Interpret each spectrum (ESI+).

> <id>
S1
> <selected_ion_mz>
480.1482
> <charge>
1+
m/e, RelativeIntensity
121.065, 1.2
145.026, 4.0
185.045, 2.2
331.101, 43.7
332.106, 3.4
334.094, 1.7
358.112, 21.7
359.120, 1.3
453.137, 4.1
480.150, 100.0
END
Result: Likely formula C20H27NO11 ([M+Na]+, ion C20H27NNaO11+). Eluted at 1.9 min.
Chance of each structure for C20H27NO11 [M+Na]+: 0.13 CC1OC(OC2C(OC(C#N)c3ccc(O)cc3)OC(CO)C(O)C2O)C(O)C(O)C1O | 0.87 not listed

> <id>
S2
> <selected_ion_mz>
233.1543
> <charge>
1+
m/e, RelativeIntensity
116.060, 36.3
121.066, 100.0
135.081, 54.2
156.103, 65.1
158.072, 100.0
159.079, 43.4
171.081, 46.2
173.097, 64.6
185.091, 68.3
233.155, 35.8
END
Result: Composition C15H21O2+; not identified further. Eluted at 2.7 min.
Chance of each structure for C15H22O3 [M+H-H2O]+: 0.30 C=C(C(=O)O)C1CCC2(C)CCC(O)C(=C)C2C1 | 0.70 not listed

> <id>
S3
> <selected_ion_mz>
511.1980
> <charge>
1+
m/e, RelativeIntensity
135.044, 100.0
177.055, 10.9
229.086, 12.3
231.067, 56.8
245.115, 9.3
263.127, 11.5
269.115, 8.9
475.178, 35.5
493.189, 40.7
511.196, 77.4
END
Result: C26H32O9, seen as [M+Na]+; assigned to C=C1CC2C3(C)C(=C(O)C(=O)C2(C)C2(C(=O)OC)C(=O)C(C)OC(=O)C12C)C(C)(C)C(=O)CC3O. Likely class: Steroids and steroid derivatives. Eluted at 3.4 min.
Chance of each structure for C26H32O9 [M+Na]+: 1.00 C=C1CC2C3(C)C(=C(O)C(=O)C2(C)C2(C(=O)OC)C(=O)C(C)OC(=O)C12C)C(C)(C)C(=O)CC3O | 0.00 not listed

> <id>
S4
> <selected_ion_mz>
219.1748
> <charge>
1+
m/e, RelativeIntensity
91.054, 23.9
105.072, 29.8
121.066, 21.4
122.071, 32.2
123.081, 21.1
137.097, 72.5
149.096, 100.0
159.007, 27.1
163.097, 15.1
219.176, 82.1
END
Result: Composition C15H23O+; not identified further. Eluted at 4.0 min.

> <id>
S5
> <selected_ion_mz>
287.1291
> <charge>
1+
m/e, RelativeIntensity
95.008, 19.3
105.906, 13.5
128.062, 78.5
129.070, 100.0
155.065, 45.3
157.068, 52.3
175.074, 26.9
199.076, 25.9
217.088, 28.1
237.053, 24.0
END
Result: Composition C17H19O4+; not identified further. Eluted at 4.1 min.
Chance of each structure for C17H18O4 [M+H]+: 0.12 C=C(COC(=O)C(C)C)c1cc2cc(C(C)=O)ccc2o1 (in silico) | 0.88 not listed

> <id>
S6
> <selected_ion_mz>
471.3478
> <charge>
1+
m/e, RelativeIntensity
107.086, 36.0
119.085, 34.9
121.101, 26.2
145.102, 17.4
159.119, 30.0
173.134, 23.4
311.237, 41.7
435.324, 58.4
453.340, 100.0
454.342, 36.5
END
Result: Composition C30H47O4+; not identified further. Eluted at 4.2 min.

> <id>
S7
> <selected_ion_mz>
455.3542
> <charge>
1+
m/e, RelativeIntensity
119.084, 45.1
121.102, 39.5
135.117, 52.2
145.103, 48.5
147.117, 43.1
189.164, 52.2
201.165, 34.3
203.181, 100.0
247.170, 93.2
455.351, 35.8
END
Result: Composition C30H47O3+; not identified further. Likely class: Prenol lipids. Eluted at 4.5 min.
Chance of each structure for C30H46O3 [M+H]+: 0.13 Sanguisorbigenin, CC1=C(C)C2C3=CCC4C5(C)CCC(O)C(C)(C)C5CCC4(C)C3(C)CCC2(C(=O)O)CC1 | 0.13 3-Hydroxy-11-ursen-28,13-olide, CC1CCC23CCC4(C)C5(C)CCC6C(C)(C)C(O)CCC6(C)C5C=CC4(OC2=O)C3C1C | 0.10 Abruslactone A, CC12CC(OC1=O)C1(C)CCC3(C)C(=CCC4C5(C)CCC(O)C(C)(C)C5CCC43C)C1C2 | 0.64 not listed

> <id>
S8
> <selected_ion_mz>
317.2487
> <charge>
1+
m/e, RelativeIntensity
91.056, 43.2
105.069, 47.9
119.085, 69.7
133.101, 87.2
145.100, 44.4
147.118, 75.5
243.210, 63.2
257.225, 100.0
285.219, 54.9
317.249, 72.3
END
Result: Composition C21H33O2+; not identified further. Eluted at 4.9 min.

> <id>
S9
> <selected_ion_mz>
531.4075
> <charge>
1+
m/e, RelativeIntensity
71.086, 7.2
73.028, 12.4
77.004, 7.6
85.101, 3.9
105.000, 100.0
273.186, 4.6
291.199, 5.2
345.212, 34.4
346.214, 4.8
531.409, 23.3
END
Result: Likely formula C30H58O5S ([M+H]+, ion C30H59O5S+). Likely class: Carboxylic acids and derivatives. Eluted at 5.8 min.
Chance of each structure for C30H58O5S [M+H]+: 0.44 Didodecyl 3,3'-sulphinylbispropionate, CCCCCCCCCCCCOC(=O)CC[S+]([O-])CCC(=O)OCCCCCCCCCCCC | 0.04 CCCCCCCCCCCCOC(=O)CCSCCC(=O)OCCCCCCC(O)CCCCC | 0.03 CCCCCCCCCCCCOC(=O)CCSCC(O)C(=O)OCCCCCCCCCCCC | 0.03 CCCCCCCCCCCCOC(=O)CCSCCC(=O)OCCCCCCCCCCCCO (in silico) | 0.46 not listed

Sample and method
Acquired on: Maxis II HD Bruker q-TOF
Run type: standard
Dataset: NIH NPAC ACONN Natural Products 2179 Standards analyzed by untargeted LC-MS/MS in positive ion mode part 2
